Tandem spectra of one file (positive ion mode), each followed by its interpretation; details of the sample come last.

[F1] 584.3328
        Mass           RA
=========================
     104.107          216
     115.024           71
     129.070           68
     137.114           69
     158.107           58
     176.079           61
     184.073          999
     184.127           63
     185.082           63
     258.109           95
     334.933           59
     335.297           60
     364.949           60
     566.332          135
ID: Composition C30H51NO8P+; not identified further. Class: Glycerophospholipids. RT = 333 s.
Annotated peaks: 104.107: C5H14NO+; 129.070: C10H9+; 258.109: C8H21NO6P+

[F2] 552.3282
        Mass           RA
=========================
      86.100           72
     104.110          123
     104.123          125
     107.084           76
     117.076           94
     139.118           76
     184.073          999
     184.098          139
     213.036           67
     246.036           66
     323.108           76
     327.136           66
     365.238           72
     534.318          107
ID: Composition C26H51NO9P+; not identified further. RT = 303 s.
Annotated peaks: 246.036: C5H13NO8P+; 534.318: C26H49NO8P+

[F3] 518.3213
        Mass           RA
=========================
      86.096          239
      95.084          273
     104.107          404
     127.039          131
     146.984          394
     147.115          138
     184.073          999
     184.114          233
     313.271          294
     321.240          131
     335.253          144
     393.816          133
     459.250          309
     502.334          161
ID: Composition C24H50NNaO7P+; not identified further. RT = 404 s.
Annotated peaks: 86.096: C5H12N+; 104.107: C5H14NO+; 127.039: C6H7O3+; 146.984: C4H4O4P+; 321.240: C18H34NaO3+; 459.250: C21H41NaO7P+

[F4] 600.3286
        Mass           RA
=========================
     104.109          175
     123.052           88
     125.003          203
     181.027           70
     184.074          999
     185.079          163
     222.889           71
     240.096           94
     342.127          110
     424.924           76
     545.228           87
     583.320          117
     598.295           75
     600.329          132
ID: Composition C30H51NO9P+; not identified further. RT = 345 s

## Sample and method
Sample origin: Mus musculus
Instrument: maXis
Run details: genotype: germ free; health: healthy; sex: female; method: extraction ethanol-water (9:1); C18 positive ESI; extract: ethanol-water (9:1)
Study: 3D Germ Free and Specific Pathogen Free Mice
